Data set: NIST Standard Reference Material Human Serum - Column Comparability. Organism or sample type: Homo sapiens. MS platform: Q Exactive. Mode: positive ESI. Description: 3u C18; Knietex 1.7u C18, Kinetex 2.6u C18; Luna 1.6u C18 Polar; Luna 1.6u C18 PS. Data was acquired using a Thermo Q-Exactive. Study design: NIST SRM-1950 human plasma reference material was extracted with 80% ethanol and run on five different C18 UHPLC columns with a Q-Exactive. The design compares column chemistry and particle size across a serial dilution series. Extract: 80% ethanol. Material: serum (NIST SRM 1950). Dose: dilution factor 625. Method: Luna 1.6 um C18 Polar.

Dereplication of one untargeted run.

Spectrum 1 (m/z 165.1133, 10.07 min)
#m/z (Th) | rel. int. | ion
59.061 | 14 | C2H7N2+ (C6H6N2 lost)
66.034 | 2 | 
83.060 | 63 | C4H7N2+ (C4H6N2 lost)
84.044 | 1 | 
107.060 | 21 | C6H7N2+ (C2H6N2 lost)
115.964 | 2 | 
123.091 | 7 | C7H11N2+ (CH2N2 lost)
124.087 | 100 | C6H10N3+ (C2H3N lost)
125.071 | 9 | 
125.082 | 31 | C5H9N4+ (C3H4 lost)
147.091 | 2 | 
148.087 | 52 | C8H10N3+ (NH3 lost)
149.071 | 2 | 
149.082 | 7 | C7H9N4+ (CH4 lost)
165.114 | 74 | C8H13N4+ precursor
-> The ion is C8H13N4+. Estimated probability 1.00.

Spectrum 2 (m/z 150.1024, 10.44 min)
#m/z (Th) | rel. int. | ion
68.050 | 4 | C4H6N+ (C4H6N2 lost)
69.045 | 11 | C3H5N2+ (C5H7N lost)
83.060 | 10 | C4H7N2+ (C4H5N lost)
89.060 | 2 | 
93.045 | 4 | C5H5N2+ (C3H7N lost)
109.076 | 33 | C6H9N2+ (C2H3N lost)
110.060 | 6 | 
110.072 | 8 | C5H8N3+ (C3H4 lost)
110.084 | 28 | 
122.096 | 18 | 
123.092 | 4 | C7H11N2+ (HCN lost)
126.067 | 3 | 
126.878 | 3 | 
133.076 | 20 | C8H9N2+ (NH3 lost)
134.071 | 16 | C7H8N3+ (CH4 lost)
150.102 | 100 | C8H12N3+ precursor
-> The ion is C8H12N3+. Estimated probability 1.00.

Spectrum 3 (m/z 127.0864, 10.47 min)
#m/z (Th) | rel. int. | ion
50.026 | 4 | 
58.066 | 5 | C3H8N+ (C3H3NO lost)
59.061 | 64 | C2H7N2+ (C4H4O lost)
60.045 | 7 | C2H6NO+ (C4H5N lost)
68.050 | 9 | C4H6N+ (C2H5NO lost)
69.034 | 32 | C4H5O+ (C2H6N2 lost)
69.070 | 6 | C5H9+ (CH2N2O lost)
85.040 | 10 | C3H5N2O+ (C3H6 lost)
85.076 | 76 | C4H9N2+ (C2H2O lost)
86.060 | 12 | C4H8NO+ (C2H3N lost)
99.091 | 9 | C5H11N2+ (CO lost)
100.077 | 6 | 
110.060 | 6 | C6H8NO+ (NH3 lost)
127.087 | 100 | C6H11N2O+ precursor
-> The ion is C6H11N2O+. Estimated probability 1.00.

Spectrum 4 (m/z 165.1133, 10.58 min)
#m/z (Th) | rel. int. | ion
54.010 | 2 | 
59.061 | 9 | C2H7N2+ (C6H6N2 lost)
66.034 | 2 | 
83.060 | 58 | C4H7N2+ (C4H6N2 lost)
107.060 | 12 | C6H7N2+ (C2H6N2 lost)
123.092 | 7 | C7H11N2+ (CH2N2 lost)
124.087 | 100 | C6H10N3+ (C2H3N lost)
125.071 | 9 | 
125.082 | 21 | C5H9N4+ (C3H4 lost)
147.092 | 2 | 
148.087 | 45 | C8H10N3+ (NH3 lost)
149.071 | 3 | 
149.082 | 3 | 
165.114 | 70 | C8H13N4+ precursor
-> The ion is C8H13N4+. Estimated probability 1.00.

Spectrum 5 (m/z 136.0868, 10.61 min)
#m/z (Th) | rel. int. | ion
95.060 | 9 | C5H7N2+ (C2H3N lost)
96.081 | 6 | C6H10N+ (CN2 lost)
108.081 | 11 | 
109.076 | 38 | C6H9N2+ (HCN lost)
136.087 | 100 | C7H10N3+ precursor
-> The ion is C7H10N3+. Estimated probability 0.99.
Candidates for C7H11N3O [M+H-H2O]+, with the chance of each: N-Acetylhistamine, CC(=O)NCCc1c[nH]cn1 0.11 | none of these 0.89

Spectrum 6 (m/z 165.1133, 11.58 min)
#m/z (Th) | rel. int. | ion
57.082 | 5 | 
59.061 | 7 | C2H7N2+ (C6H6N2 lost)
83.060 | 65 | C4H7N2+ (C4H6N2 lost)
109.075 | 6 | C6H9N2+ (C2H4N2 lost)
123.091 | 6 | C7H11N2+ (CH2N2 lost)
124.087 | 100 | C6H10N3+ (C2H3N lost)
125.082 | 10 | C5H9N4+ (C3H4 lost)
148.087 | 43 | C8H10N3+ (NH3 lost)
165.114 | 67 | C8H13N4+ precursor
-> The ion is C8H13N4+. Estimated probability 1.00.

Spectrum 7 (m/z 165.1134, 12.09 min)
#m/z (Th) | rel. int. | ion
83.060 | 47 | C4H7N2+ (C4H6N2 lost)
85.094 | 6 | 
124.087 | 100 | C6H10N3+ (C2H3N lost)
124.933 | 7 | 
125.082 | 7 | C5H9N4+ (C3H4 lost)
148.087 | 44 | C8H10N3+ (NH3 lost)
165.114 | 72 | C8H13N4+ precursor
-> The ion is C8H13N4+. Estimated probability 1.00.

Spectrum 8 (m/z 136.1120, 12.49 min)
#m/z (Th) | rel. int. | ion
58.030 | 1 | 
91.054 | 2 | C7H7+ (C2H7N lost)
108.081 | 11 | C7H10N+ (C2H4 lost)
136.112 | 100 | C9H14N+ precursor
-> The ion is C9H14N+. Estimated probability 0.99.

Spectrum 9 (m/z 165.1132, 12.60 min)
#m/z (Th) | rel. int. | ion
63.061 | 6 | 
83.061 | 56 | C4H7N2+ (C4H6N2 lost)
92.060 | 7 | 
105.855 | 8 | 
123.092 | 11 | C7H11N2+ (CH2N2 lost)
124.087 | 97 | C6H10N3+ (C2H3N lost)
125.070 | 9 | 
125.082 | 16 | C5H9N4+ (C3H4 lost)
148.087 | 62 | C8H10N3+ (NH3 lost)
165.114 | 100 | C8H13N4+ precursor
-> The ion is C8H13N4+. Estimated probability 1.00.

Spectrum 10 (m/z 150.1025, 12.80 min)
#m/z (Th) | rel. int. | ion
68.050 | 2 | C4H6N+ (C4H6N2 lost)
69.045 | 21 | C3H5N2+ (C5H7N lost)
82.065 | 1 | C5H8N+ (C3H4N2 lost)
83.060 | 9 | C4H7N2+ (C4H5N lost)
93.045 | 7 | C5H5N2+ (C3H7N lost)
107.060 | 2 | C6H7N2+ (C2H5N lost)
107.073 | 2 | 
108.081 | 2 | C7H10N+ (CH2N2 lost)
109.076 | 19 | C6H9N2+ (C2H3N lost)
110.060 | 7 | 
110.071 | 7 | C5H8N3+ (C3H4 lost)
110.084 | 8 | 
122.096 | 12 | 
123.092 | 5 | C7H11N2+ (HCN lost)
133.076 | 26 | C8H9N2+ (NH3 lost)
134.071 | 21 | C7H8N3+ (CH4 lost)
135.104 | 2 | 
150.102 | 100 | C8H12N3+ precursor
-> The ion is C8H12N3+. Estimated probability 1.00.

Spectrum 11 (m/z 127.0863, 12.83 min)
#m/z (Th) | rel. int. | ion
58.066 | 17 | C3H8N+ (C3H3NO lost)
59.061 | 48 | C2H7N2+ (C4H4O lost)
60.045 | 11 | C2H6NO+ (C4H5N lost)
68.050 | 11 | C4H6N+ (C2H5NO lost)
69.034 | 19 | C4H5O+ (C2H6N2 lost)
69.070 | 6 | C5H9+ (CH2N2O lost)
70.066 | 5 | C4H8N+ (C2H3NO lost)
84.044 | 6 | C4H6NO+ (C2H5N lost)
84.056 | 7 | 
85.040 | 15 | C3H5N2O+ (C3H6 lost)
85.051 | 5 | 
85.076 | 100 | C4H9N2+ (C2H2O lost)
86.060 | 12 | C4H8NO+ (C2H3N lost)
86.079 | 6 | 
99.092 | 10 | C5H11N2+ (CO lost)
109.076 | 12 | C6H9N2+ (H2O lost)
110.060 | 9 | C6H8NO+ (NH3 lost)
127.087 | 66 | C6H11N2O+ precursor
-> The ion is C6H11N2O+. Estimated probability 1.00.
